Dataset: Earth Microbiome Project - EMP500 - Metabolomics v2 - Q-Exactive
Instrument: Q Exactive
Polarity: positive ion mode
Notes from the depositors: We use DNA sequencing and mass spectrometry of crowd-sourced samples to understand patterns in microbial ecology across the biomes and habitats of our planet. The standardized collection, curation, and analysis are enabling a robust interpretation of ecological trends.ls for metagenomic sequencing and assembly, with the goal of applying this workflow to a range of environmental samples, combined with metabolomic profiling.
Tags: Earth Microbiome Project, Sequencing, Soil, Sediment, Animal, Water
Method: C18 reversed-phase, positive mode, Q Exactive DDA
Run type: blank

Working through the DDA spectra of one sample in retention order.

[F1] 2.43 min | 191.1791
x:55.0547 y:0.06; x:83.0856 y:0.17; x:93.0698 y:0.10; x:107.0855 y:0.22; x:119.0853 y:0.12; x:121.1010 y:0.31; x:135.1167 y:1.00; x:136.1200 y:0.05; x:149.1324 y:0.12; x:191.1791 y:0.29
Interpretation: Ion formula C14H23+; adduct and structure open. Confidence 1.00.
Fragment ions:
191.1791: precursor
149.1324: C11H17+
135.1167: C10H15+
121.1010: C9H13+
119.0853: C9H11+
107.0855: C8H11+
93.0698: C7H9+
83.0856: C6H11+
55.0547: C4H7+

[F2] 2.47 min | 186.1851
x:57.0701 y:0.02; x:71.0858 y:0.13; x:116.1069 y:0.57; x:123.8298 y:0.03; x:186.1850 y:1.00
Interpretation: Ion C11H24NO+, likely [M+H]+ of C11H23NO; structure open. Confidence 0.99.
Fragment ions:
186.1850: precursor
116.1069: C6H14NO+
71.0858: C5H11+
57.0701: C4H9+
Possible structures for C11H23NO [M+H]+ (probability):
3-methyl-N-(2-methylbutyl)pentanamide, CCC(C)CNC(=O)CC(C)CC, p=12%
CCC(C)CNC(=O)C(C)C(C)C (in silico), p=9%
N-[(2S)-2-methylbutyl]hexanamide, CCCCCC(=O)NCC(C)CC, p=6%
CCCCCNC(=O)CC(C)CC (in silico), p=3%
none of these, p=70%

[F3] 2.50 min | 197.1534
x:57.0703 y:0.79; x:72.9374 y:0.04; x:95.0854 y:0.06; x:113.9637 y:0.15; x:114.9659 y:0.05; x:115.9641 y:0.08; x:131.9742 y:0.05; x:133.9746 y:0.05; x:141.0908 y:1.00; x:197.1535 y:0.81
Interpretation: Ion C12H21O2+, likely [M+H]+ of C12H20O2; structure open. Confidence 0.95.
Fragment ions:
197.1535: precursor
141.0908: C8H13O2+
95.0854: C7H11+
57.0703: C4H9+
Possible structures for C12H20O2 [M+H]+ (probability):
2-tert-butyl-5,5-dimethylcyclohexane-1,3-dione, CC1(C)CC(=O)C(C(C)(C)C)C(=O)C1, p=27%
5,5-dimethyl-3-(2-methylpropoxy)cyclohex-2-en-1-one, CC(C)COC1=CC(=O)CC(C)(C)C1, p=6%
none of these, p=67%

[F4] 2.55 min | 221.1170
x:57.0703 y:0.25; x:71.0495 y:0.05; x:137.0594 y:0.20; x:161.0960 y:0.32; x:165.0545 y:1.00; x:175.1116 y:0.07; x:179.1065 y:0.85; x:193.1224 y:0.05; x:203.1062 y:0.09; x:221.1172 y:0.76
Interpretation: Ion formula C13H17O3+; adduct and structure open. Confidence 1.00.
Fragment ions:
221.1172: precursor
203.1062: C13H15O2+
193.1224: C12H17O2+
179.1065: C11H15O2+
175.1116: C12H15O+
165.0545: C9H9O3+
161.0960: C11H13O+
137.0594: C8H9O2+
71.0495: C4H7O+
57.0703: C4H9+

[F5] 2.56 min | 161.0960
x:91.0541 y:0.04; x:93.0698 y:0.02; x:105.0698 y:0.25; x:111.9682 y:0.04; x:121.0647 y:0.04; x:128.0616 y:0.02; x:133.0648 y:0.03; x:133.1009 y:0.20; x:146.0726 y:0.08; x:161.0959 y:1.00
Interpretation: Ion formula C11H13O+; adduct and structure open. Confidence 1.00.
Fragment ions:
161.0959: precursor
146.0726: C10H10O+•
133.1009: C10H13+
133.0648: C9H9O+
121.0647: C8H9O+
105.0698: C8H9+
93.0698: C7H9+
91.0541: C7H7+

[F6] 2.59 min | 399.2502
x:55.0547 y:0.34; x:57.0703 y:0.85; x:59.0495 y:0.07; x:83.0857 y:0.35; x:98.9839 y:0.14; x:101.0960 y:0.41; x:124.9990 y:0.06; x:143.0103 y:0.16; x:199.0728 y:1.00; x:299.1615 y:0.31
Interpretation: Best structure, with high confidence: Tri(butoxyethyl)phosphate, CCCCOCCOP(=O)(OCCOCCCC)OCCOCCCC (C18H39O7P, [M+H]+). Class: Organic phosphoric acids and derivatives. Confidence 0.97.
Fragment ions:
299.1615: C12H28O6P+ (*OP(=O)(OCCOCCCC)OCCOCCCC)
199.0728: C6H16O5P+
143.0103: C2H8O5P+
124.9990: C2H6O4P+
101.0960: C6H13O+ (*CCOCCCC)
98.9839: H4O4P+
83.0857: C6H11+
59.0495: C3H7O+
57.0703: C4H9+ (*CCCC)
55.0547: C4H7+
Possible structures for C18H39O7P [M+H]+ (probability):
Tri(butoxyethyl)phosphate, CCCCOCCOP(=O)(OCCOCCCC)OCCOCCCC, p=97%
none of these, p=3%

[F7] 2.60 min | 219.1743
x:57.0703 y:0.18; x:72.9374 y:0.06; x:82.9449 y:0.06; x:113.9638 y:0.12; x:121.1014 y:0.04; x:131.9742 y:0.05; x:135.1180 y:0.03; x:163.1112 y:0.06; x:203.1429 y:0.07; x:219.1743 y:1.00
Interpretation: Ion C15H23O+, likely [M+H]+ of C15H22O; structure open. Confidence 0.92.
Fragment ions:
219.1743: precursor
203.1429: C14H19O+
163.1112: C11H15O+
121.1014: C9H13+
57.0703: C4H9+
Possible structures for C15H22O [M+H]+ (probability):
3,5-Di-tert-butylbenzaldehyde, CC(C)(C)c1cc(C=O)cc(C(C)(C)C)c1, p=32%
C=C1C=C(C(C)(C)C)C(=O)C(C(C)(C)C)=C1, p=5%
none of these, p=63%

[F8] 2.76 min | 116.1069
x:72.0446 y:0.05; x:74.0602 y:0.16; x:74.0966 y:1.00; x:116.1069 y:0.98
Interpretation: Ion formula C6H14NO+; adduct and structure open. Confidence 1.00.
Fragment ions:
116.1069: precursor
74.0966: C4H12N+
74.0602: C3H8NO+
72.0446: C3H6NO+

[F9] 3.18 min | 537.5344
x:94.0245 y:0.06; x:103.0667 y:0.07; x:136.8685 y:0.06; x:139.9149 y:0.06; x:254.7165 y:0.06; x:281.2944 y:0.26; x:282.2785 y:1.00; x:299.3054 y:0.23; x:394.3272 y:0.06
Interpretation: Ion C34H69N2O2+, likely [M+H]+ of C34H68N2O2; structure open. Class: Fatty Acyls. Confidence 0.97.
Fragment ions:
299.3054: C18H39N2O+
282.2785: C18H36NO+
281.2944: C18H37N2+
Possible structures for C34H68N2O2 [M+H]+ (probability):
N-[2-(hexadecanoylamino)ethyl]hexadecanamide, CCCCCCCCCCCCCCCC(=O)NCCNC(=O)CCCCCCCCCCCCCCC, p=52%
2-hexyl-N-[2-(2-hexyldecanoylamino)ethyl]decanamide, CCCCCCCCC(CCCCCC)C(=O)NCCNC(=O)C(CCCCCC)CCCCCCCC, p=4%
none of these, p=44%

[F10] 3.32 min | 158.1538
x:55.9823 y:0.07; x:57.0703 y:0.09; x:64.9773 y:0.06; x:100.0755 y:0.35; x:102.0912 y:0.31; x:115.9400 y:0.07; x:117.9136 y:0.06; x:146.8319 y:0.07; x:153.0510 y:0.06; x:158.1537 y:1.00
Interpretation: Ion C9H20NO+, likely [M+H]+ of C9H19NO; structure open. Confidence 0.92.
Fragment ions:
158.1537: precursor
102.0912: C5H12NO+
100.0755: C5H10NO+
57.0703: C4H9+
Possible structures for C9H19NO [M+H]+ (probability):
N,N-dibutylformamide, CCCCN(C=O)CCCC, p=20%
none of these, p=80%

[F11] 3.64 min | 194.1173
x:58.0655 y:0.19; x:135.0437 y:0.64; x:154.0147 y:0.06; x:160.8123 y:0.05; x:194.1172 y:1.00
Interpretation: Ion C11H16NO2+, likely [M+H]+ of C11H15NO2; structure open. Confidence 0.91.
Fragment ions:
194.1172: precursor
135.0437: C8H7O2+
58.0655: C3H8N+
Possible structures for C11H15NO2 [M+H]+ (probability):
1,3-Benzodioxolylbutanamine, CCC(N)Cc1ccc2c(c1)OCO2, p=26%
3-[[ethyl(methyl)amino]methyl]benzoic acid, CCN(C)Cc1cccc(C(=O)O)c1, p=5%
CNC(C)Cc1cccc(C(=O)O)c1 (in silico), p=3%
none of these, p=66%

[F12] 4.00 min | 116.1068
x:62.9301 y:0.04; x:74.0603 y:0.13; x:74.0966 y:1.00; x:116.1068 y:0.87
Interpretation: Ion formula C6H14NO+; adduct and structure open. Confidence 0.99.
Fragment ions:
116.1068: precursor
74.0966: C4H12N+
74.0603: C3H8NO+

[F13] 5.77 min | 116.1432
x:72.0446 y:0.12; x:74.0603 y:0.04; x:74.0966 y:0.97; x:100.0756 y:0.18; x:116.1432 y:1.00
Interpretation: Ion C7H18N+, likely [M+H]+ of C7H17N; structure open. Class: Organonitrogen compounds. Confidence 0.96.
Fragment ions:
116.1432: precursor
74.0966: C4H12N+

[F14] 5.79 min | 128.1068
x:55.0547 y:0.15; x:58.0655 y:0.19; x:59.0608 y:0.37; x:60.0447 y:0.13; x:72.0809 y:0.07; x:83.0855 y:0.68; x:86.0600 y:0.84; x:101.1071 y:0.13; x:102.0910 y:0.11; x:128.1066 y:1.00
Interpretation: Ion formula C7H14NO+; adduct and structure open. Confidence 1.00.
Fragment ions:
128.1066: precursor
102.0910: C5H12NO+
86.0600: C4H8NO+
83.0855: C6H11+
72.0809: C4H10N+
60.0447: C2H6NO+
58.0655: C3H8N+
55.0547: C4H7+

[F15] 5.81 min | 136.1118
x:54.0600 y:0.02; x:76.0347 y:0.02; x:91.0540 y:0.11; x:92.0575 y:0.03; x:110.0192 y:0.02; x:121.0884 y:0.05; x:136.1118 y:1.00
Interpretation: Ion formula C9H14N+; adduct and structure open. Confidence 1.00.
Fragment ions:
136.1118: precursor
121.0884: C8H11N+•
91.0540: C7H7+

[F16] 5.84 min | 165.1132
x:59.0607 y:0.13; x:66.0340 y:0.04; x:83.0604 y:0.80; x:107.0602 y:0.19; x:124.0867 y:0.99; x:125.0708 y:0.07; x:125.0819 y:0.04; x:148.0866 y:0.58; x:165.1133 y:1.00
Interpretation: Ion formula C8H13N4+; adduct and structure open. Confidence 1.00.
Fragment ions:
165.1133: precursor
148.0866: C8H10N3+
125.0819: C5H9N4+
124.0867: C6H10N3+
107.0602: C6H7N2+
83.0604: C4H7N2+
66.0340: C4H4N+
59.0607: C2H7N2+

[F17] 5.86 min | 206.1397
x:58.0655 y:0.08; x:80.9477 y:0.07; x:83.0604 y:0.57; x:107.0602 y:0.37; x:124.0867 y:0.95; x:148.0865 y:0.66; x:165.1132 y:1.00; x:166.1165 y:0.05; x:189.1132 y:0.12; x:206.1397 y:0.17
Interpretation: Ion formula C10H16N5+; adduct and structure open. Confidence 1.00.
Fragment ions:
206.1397: precursor
189.1132: C10H13N4+
165.1132: C8H13N4+
148.0865: C8H10N3+
124.0867: C6H10N3+
107.0602: C6H7N2+
83.0604: C4H7N2+
58.0655: C3H8N+

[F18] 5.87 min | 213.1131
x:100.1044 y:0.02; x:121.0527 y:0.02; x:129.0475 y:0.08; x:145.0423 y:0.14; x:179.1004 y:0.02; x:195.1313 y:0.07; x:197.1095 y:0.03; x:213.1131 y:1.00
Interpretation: Not annotated.

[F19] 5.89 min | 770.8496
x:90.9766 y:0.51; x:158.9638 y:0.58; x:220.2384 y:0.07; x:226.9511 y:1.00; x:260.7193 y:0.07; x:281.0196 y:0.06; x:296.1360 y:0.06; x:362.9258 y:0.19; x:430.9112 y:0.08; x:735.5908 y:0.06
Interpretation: Not annotated.

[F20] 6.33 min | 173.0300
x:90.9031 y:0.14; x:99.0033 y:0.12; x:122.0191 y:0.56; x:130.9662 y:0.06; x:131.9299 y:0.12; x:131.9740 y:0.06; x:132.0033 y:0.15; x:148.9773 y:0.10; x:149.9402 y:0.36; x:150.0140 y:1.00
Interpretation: No annotation.

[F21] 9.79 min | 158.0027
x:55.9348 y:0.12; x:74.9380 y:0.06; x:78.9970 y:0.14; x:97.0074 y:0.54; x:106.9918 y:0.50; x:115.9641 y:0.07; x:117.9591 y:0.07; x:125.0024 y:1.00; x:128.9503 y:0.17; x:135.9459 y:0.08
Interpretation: Not annotated.

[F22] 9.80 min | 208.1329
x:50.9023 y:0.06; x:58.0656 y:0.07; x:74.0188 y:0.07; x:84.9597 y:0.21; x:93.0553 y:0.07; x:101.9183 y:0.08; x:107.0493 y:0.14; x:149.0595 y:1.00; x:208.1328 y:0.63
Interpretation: Ion formula C12H18NO2+; adduct and structure open. Confidence 1.00.
Fragment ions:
208.1328: precursor
149.0595: C9H9O2+
107.0493: C7H7O+
58.0656: C3H8N+

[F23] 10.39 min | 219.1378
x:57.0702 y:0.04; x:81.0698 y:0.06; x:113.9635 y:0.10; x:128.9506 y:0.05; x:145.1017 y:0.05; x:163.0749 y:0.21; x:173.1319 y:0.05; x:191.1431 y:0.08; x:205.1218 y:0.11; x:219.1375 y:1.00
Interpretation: Ion formula C14H19O2+; adduct and structure open. Confidence 0.99.
Fragment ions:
219.1375: precursor
205.1218: C13H17O2+
191.1431: C13H19O+
173.1319: C13H17+
163.0749: C10H11O2+
145.1017: C11H13+
81.0698: C6H9+
57.0702: C4H9+

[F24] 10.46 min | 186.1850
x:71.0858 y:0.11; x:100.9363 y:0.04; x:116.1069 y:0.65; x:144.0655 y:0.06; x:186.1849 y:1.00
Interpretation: Ion C11H24NO+, likely [M+H]+ of C11H23NO; structure open. Confidence 0.94.
Fragment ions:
186.1849: precursor
116.1069: C6H14NO+
71.0858: C5H11+

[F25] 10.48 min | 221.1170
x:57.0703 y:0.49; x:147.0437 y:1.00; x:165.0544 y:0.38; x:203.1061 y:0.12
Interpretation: Ion formula C13H17O3+; adduct and structure open. Confidence 1.00.
Fragment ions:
203.1061: C13H15O2+
165.0544: C9H9O3+
147.0437: C9H7O2+
57.0703: C4H9+

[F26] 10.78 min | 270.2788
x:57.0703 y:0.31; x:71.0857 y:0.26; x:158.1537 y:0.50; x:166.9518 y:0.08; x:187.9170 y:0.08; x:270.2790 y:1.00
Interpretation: Ion C17H36NO+, likely [M+H]+ of C17H35NO; structure open. Confidence 0.97.
Fragment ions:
270.2790: precursor
158.1537: C9H20NO+
71.0857: C5H11+
57.0703: C4H9+
Possible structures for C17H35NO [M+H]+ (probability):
N,N-bis(2-ethylhexyl)formamide, CCCCC(CC)CN(C=O)CC(CC)CCCC, p=15%
N,N-dioctylformamide, CCCCCCCCN(C=O)CCCCCCCC, p=6%
N-octylnonanamide, CCCCCCCCNC(=O)CCCCCCCC, p=4%
none of these, p=75%

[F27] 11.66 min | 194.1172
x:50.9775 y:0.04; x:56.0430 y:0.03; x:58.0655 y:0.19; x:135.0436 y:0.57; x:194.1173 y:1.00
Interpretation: Ion C11H16NO2+, likely [M+H]+ of C11H15NO2; structure open. Confidence 0.92.
Fragment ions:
194.1173: precursor
135.0436: C8H7O2+
58.0655: C3H8N+
Possible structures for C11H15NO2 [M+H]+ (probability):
1,3-Benzodioxolylbutanamine, CCC(N)Cc1ccc2c(c1)OCO2, p=26%
3-[[ethyl(methyl)amino]methyl]benzoic acid, CCN(C)Cc1cccc(C(=O)O)c1, p=5%
none of these, p=69%

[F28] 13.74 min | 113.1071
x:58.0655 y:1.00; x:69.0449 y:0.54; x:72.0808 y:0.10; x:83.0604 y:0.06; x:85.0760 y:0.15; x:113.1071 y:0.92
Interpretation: Ion C6H13N2+, likely [M+H]+ of C6H12N2; structure open. Confidence 0.81.
Fragment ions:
113.1071: precursor
85.0760: C4H9N2+
83.0604: C4H7N2+
72.0808: C4H10N+
69.0449: C3H5N2+
58.0655: C3H8N+
Possible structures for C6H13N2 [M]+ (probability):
cyanomethyl-ethyl-dimethylazanium, CC[N+](C)(C)CC#N, p=15%
none of these, p=85%

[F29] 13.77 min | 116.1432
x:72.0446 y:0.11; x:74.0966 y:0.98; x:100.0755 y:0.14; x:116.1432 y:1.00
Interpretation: Ion C7H18N+, likely [M+H]+ of C7H17N; structure open. Confidence 0.96.
Fragment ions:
116.1432: precursor
74.0966: C4H12N+

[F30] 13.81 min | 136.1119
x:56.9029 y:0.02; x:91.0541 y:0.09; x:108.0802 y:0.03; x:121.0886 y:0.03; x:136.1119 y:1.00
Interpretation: Ion formula C9H14N+; adduct and structure open. Confidence 1.00.
Fragment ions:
136.1119: precursor
121.0886: C8H11N+•
108.0802: C7H10N+
91.0541: C7H7+

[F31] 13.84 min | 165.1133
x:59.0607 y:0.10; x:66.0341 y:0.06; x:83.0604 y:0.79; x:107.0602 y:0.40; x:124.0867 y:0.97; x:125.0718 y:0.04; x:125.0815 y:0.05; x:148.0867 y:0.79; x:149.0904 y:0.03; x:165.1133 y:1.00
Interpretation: Ion formula C8H13N4+; adduct and structure open. Confidence 1.00.
Fragment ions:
165.1133: precursor
148.0867: C8H10N3+
125.0815: C5H9N4+
124.0867: C6H10N3+
107.0602: C6H7N2+
83.0604: C4H7N2+
66.0341: C4H4N+
59.0607: C2H7N2+

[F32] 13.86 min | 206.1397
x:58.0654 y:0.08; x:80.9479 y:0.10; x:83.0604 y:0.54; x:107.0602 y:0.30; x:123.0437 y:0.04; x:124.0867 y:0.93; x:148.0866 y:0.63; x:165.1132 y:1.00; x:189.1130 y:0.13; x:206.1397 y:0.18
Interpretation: Ion formula C10H16N5+; adduct and structure open. Confidence 1.00.
Fragment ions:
206.1397: precursor
189.1130: C10H13N4+
165.1132: C8H13N4+
148.0866: C8H10N3+
124.0867: C6H10N3+
107.0602: C6H7N2+
83.0604: C4H7N2+
58.0654: C3H8N+
